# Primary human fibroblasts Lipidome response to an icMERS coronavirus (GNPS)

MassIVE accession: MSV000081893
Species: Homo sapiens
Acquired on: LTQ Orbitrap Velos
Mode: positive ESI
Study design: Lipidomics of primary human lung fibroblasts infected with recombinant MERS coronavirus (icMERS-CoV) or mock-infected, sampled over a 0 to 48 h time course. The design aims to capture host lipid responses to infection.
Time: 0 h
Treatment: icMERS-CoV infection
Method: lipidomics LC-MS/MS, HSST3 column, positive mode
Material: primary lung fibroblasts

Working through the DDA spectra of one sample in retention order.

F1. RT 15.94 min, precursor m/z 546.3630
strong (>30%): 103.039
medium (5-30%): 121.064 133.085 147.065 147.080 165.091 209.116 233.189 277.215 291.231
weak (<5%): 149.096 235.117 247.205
Peaks explained: 277.215 C18H29O2+, 165.091 C10H13O2+, 121.064 C8H9O+, 103.039 C4H7O3+. Likely formula C28H48O9 ([M+NH4]+, ion C28H52NO9+). Likely class: Benzene and substituted derivatives. Confidence 0.99.
Possible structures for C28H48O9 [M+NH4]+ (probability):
  CC(C)(C)CC(C)(C)c1ccc(OCCOCCOCCOCCOCCOCCOCC(=O)O)cc1 (in silico), p=21%
  something else, p=79%

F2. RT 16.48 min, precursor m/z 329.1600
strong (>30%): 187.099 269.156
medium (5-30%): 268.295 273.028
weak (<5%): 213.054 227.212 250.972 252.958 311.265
Unassigned.

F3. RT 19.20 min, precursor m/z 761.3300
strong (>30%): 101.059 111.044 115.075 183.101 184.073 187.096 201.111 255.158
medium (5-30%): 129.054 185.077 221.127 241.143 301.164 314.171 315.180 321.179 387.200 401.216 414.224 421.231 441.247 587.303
Not annotated.

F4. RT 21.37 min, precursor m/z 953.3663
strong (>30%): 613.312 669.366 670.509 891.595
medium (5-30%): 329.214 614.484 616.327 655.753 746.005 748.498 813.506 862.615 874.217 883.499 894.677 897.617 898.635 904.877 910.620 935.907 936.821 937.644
Unassigned.

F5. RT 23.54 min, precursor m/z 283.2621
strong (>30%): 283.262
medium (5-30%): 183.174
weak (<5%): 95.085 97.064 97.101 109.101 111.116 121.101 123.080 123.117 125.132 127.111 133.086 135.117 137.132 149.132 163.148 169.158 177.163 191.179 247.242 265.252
Main product ions: 265.252 C18H33O+, 183.174 C12H23O+. Likely formula C18H34O2 ([M+H]+, ion C18H35O2+). Confidence 0.88.

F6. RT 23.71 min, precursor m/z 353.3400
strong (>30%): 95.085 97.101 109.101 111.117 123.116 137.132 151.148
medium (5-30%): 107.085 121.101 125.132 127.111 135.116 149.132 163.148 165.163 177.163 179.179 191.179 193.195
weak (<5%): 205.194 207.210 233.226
Likely formula C23H44O2 ([M+H]+, ion C23H45O2+). Confidence 0.93.

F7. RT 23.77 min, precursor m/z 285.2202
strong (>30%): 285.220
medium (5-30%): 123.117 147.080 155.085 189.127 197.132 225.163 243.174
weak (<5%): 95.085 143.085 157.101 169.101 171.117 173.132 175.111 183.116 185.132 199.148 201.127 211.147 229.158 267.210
Likely formula C20H28O ([M+H]+, ion C20H29O+). Likely class: Prenol lipids. Confidence 0.79.
Possible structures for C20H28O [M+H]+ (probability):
  7-Dehydroabietanone, CC(C)c1ccc2c(c1)C(=O)CC1C(C)(C)CCCC21C, p=49%
  something else, p=51%

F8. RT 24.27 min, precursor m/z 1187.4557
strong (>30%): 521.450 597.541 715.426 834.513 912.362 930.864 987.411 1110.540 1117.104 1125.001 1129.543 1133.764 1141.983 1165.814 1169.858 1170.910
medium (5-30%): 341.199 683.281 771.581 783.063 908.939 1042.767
Not annotated.

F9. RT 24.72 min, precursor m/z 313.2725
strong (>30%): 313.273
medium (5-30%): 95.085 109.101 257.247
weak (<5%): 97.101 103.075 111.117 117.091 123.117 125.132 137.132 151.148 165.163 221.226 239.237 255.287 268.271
The ion is C19H37O3+. Likely class: Glycerolipids. Confidence 1.00.

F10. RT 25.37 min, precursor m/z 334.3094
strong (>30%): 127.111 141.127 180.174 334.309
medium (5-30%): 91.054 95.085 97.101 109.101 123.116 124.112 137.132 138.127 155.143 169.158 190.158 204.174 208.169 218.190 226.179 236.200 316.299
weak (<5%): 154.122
Main product ions: 180.174 C12H22N+, 141.127 C9H17O+, 127.111 C8H15O+, 123.116 C9H15+, 109.101 C8H13+, 95.085 C7H11+. The ion is C22H40NO+. Confidence 0.96.

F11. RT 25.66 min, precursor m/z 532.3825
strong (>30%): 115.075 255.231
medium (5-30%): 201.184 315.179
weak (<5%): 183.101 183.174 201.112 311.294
Main product ions: 315.179 C16H27O6+, 255.231 C16H31O2+, 201.184 C12H25O2+, 115.075 C6H11O2+. Likely formula C28H50O8 ([M+NH4]+, ion C28H54NO8+). Confidence 0.96.

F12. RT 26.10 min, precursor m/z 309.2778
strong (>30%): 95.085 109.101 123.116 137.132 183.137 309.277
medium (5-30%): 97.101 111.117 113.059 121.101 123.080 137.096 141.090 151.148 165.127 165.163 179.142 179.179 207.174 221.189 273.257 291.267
Peaks explained: 137.132 C10H17+, 109.101 C8H13+, 95.085 C7H11+. The ion is C20H37O2+. Confidence 1.00.

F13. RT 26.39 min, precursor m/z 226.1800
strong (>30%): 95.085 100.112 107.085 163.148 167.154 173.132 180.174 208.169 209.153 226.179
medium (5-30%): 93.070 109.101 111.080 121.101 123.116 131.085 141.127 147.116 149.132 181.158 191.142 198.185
Fragments: 173.132 C13H17+, 163.148 C12H19+. The ion is C13H24NO2+. Confidence 1.00.

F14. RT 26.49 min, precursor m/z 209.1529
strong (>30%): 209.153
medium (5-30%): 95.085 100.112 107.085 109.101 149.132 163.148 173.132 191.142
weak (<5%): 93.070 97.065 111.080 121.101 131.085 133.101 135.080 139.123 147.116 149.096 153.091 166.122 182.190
Fragment formulas: 191.142 C13H19O+, 173.132 C13H17+, 149.132 C11H17+, 95.085 C7H11+. The ion is C13H21O2+. Confidence 1.00.

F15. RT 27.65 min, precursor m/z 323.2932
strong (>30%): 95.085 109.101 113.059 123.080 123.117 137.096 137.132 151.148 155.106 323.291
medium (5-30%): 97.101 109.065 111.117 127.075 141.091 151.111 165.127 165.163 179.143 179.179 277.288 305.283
Likely formula C21H38O2 ([M+H]+, ion C21H39O2+). Confidence 0.81.

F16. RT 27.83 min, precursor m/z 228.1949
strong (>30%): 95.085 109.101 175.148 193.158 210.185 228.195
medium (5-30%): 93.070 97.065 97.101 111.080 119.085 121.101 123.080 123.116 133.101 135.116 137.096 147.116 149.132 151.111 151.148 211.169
The ion is C13H26NO2+. Likely class: Fatty Acyls. Confidence 1.00.

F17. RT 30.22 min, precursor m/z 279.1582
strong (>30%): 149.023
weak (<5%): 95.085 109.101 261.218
Fragments: 149.023 C8H5O3+, 109.101 C8H13+, 95.085 C7H11+. [M+H]+ of C16H22O4. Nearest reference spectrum Dibutyl phthalate, C(=O)(OCCCC)c1ccccc1C(=O)OCCCC; the fit is partial, so an isomer is as likely. Class: Benzenoids > Benzene and substituted derivatives.

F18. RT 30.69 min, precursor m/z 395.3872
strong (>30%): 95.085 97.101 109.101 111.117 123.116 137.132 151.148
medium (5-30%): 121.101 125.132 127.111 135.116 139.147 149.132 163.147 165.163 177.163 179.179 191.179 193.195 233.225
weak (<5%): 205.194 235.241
Likely formula C26H50O2 ([M+H]+, ion C26H51O2+). Confidence 0.80.

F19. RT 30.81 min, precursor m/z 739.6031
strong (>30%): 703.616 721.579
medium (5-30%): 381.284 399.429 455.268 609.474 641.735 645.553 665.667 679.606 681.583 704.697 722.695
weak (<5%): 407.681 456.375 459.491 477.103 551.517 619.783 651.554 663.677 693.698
No confident match or formula.

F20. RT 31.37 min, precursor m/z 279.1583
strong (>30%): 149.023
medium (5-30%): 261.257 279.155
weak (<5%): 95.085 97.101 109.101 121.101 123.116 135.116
Formula C16H22O4, ion [M+H]+. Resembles Dibutyl phthalate (CCCCOC(=O)c1ccccc1C(=O)OCCCC) but not peak for peak; possibly an isomer.
